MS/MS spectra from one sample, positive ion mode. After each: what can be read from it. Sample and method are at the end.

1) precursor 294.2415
93.0696 (7) C7H9+, 95.0853 (10) C7H11+, 99.0803 (28) C6H11O+, 105.0698 (5) C8H9+
107.0854 (9) C8H11+, 109.1011 (5) C8H13+, 119.0855 (7) C9H11+, 121.1012 (17) C9H13+
133.1013 (9) C10H13+, 135.1169 (25) C10H15+, 145.1013 (13) C11H13+, 147.1171 (6) C11H15+
149.1326 (11) C11H17+, 151.1119 (26) C10H15O+, 161.1326 (38) C12H17+, 163.1118 (18) C11H15O+
171.1169 (6), 175.1483 (10) C13H19+, 179.1431 (93) C12H19O+, 196.1696 (41) C12H22NO+ (C6H10O lost)
217.1954 (6) C16H25+ (C2H7NO2 lost), 231.2110 (7) C17H27+ (CH5NO2 lost), 241.1951 (16) C18H25+ (2 H2O + NH3 lost), 249.2214 (6) C17H29O+ (CH3NO lost)
259.2058 (35) C18H27O+ (H2O + NH3 lost), 276.2324 (8) C18H30NO+ (H2O lost), 277.2163 (100) C18H29O2+ (NH3 lost), 294.2416 (70) precursor
The ion is C18H32NO2+. Estimated probability 0.99. tR 10.7 min.

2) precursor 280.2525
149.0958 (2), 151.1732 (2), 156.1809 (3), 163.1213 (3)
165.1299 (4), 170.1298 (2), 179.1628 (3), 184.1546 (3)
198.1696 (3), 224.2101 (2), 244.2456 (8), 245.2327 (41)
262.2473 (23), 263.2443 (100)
No annotation. tR 10.9 min.

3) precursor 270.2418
95.0853 (43) C7H11+, 97.1010 (27) C7H13+, 109.1011 (52) C8H13+, 111.1167 (26) C8H15+
119.0855 (7) C9H11+, 121.1012 (15) C9H13+, 123.1168 (40) C9H15+, 125.1325 (11) C9H17+
127.1117 (50) C8H15O+, 133.1013 (14) C10H13+, 135.1169 (18) C10H15+, 137.0962 (9) C9H13O+
137.1326 (26) C10H17+, 141.1275 (27) C9H17O+, 147.1169 (14) C11H15+, 151.1120 (14)
151.1483 (22) C11H19+, 153.1275 (8) C10H17O+, 161.1326 (17), 165.1275 (13)
179.1431 (10), 207.2109 (55) C15H27+ (CH5NO2 lost), 217.1953 (100) C16H25+ (2 H2O + NH3 lost), 225.2214 (29) C15H29O+ (CH3NO lost)
235.2057 (93) C16H27O+ (H2O + NH3 lost), 252.2321 (13) C16H30NO+ (H2O lost), 253.2162 (99) C16H29O2+ (NH3 lost), 270.2429 (71) precursor
The ion is C16H32NO2+. Estimated probability 0.99. tR 11.7 min.

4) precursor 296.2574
95.0852 (12) C7H11+, 97.1009 (3), 107.0852 (3), 109.1010 (9) C8H13+
111.0803 (2), 121.1011 (13) C9H13+, 123.1167 (6) C9H15+, 125.0960 (2)
133.1012 (3), 135.1168 (12) C10H15+, 137.1324 (3), 139.1117 (3)
141.1274 (2), 147.1169 (7) C11H15+, 149.1325 (6) C11H17+, 155.1431 (2)
161.1325 (9) C12H17+, 163.1481 (4), 179.1431 (3), 203.1794 (2)
221.1901 (2), 233.2265 (5) C17H29+ (CH5NO2 lost), 243.2108 (13) C18H27+ (2 H2O + NH3 lost), 251.2369 (3)
261.2212 (39) C18H29O+ (H2O + NH3 lost), 278.2482 (2), 279.2318 (100) C18H31O2+ (NH3 lost), 296.2583 (25) precursor
The ion is C18H34NO2+. Estimated probability 1.00. tR 10.7 min.

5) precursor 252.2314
95.0852 (6) C7H11+, 97.1008 (2), 100.0753 (2) C5H10NO+, 109.1010 (5) C8H13+
114.0912 (3) C6H12NO+, 119.0853 (2), 121.1011 (4) C9H13+, 123.1166 (5) C9H15+
128.1069 (3) C7H14NO+, 133.1011 (4) C10H13+, 135.1166 (5) C10H15+, 137.0959 (2)
137.1324 (7) C10H17+, 142.1226 (3) C8H16NO+, 147.1167 (4), 149.1326 (2)
151.1116 (2), 151.1481 (5) C11H19+, 153.1276 (2), 156.1382 (3) C9H18NO+ (C7H12 lost)
161.1324 (4), 170.1538 (2) C10H20NO+ (C6H10 lost), 175.1483 (2) C13H19+ (C3H11NO lost), 191.1796 (2) C14H23+ (C2H7NO lost)
193.1949 (5) C14H25+ (C2H5NO lost), 217.1950 (41) C16H25+ (H2O + NH3 lost), 235.2055 (51) C16H27O+ (NH3 lost), 252.2319 (100) precursor
The ion is C16H30NO+. Class: Fatty Acyls. Estimated probability 0.98. tR 11.1 min.

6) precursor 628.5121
140.1433 (33) C9H18N+, 377.2522 (1), 403.2676 (1), 474.3910 (6)
489.3779 (10) C27H53O7+, 515.3940 (4) C29H55O7+, 516.3886 (13) C28H54NO7+, 628.5131 (100) precursor
Formula only (level 4): ion C36H70NO7+; adduct uncertain. tR 11.8 min.

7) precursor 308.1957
102.0912 (3) C5H12NO+, 207.1126 (58) C11H15N2O2+, 224.1393 (34) C11H18N3O2+ (C5H8O lost), 225.1230 (2) C11H17N2O3+ (C5H9N lost)
245.1908 (1), 263.1989 (2), 266.9891 (2), 290.1945 (3)
291.1946 (9) C16H25N3O2+•, 291.2324 (5), 308.1970 (100) precursor
Ion C16H26N3O3+, likely [M+H]+ of C16H25N3O3; structure open. Estimated probability 0.95. tR 10.8 min.

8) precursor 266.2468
95.0852 (16) C7H11+, 97.1009 (6) C7H13+, 109.1011 (17) C8H13+, 114.0913 (5) C6H12NO+
121.1010 (7) C9H13+, 123.1167 (9) C9H15+, 128.1068 (6) C7H14NO+, 133.1013 (8) C10H13+
135.1167 (10) C10H15+, 137.1324 (9) C10H17+, 147.0804 (21), 147.1167 (8)
149.1326 (11) C11H17+, 151.1120 (4) C10H15O+, 151.1482 (8) C11H19+, 156.1384 (4) C9H18NO+
161.1326 (8), 165.1635 (8) C12H21+, 175.1481 (5), 205.1953 (5) C15H25+ (C2H7NO lost)
207.2106 (7) C15H27+ (C2H5NO lost), 223.9781 (12), 224.9787 (28), 231.2106 (60) C17H27+ (H2O + NH3 lost)
234.1278 (6), 249.1845 (6), 249.2210 (69) C17H29O+ (NH3 lost), 266.2474 (100) precursor
The ion is C17H32NO+. Estimated probability 0.97. tR 11.7 min.

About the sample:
Organism or sample type: Homo sapiens
Mass spectrometer: LTQ Orbitrap Velos
Study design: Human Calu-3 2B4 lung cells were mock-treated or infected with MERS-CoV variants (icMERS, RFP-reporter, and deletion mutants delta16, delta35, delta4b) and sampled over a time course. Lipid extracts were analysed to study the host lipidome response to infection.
Sample metadata: method: lipidomics, positive mode; time: 7 hours; treatment: MERS-CoV delta35 mutant infection; material: Calu-3 2B4 cells
Dataset: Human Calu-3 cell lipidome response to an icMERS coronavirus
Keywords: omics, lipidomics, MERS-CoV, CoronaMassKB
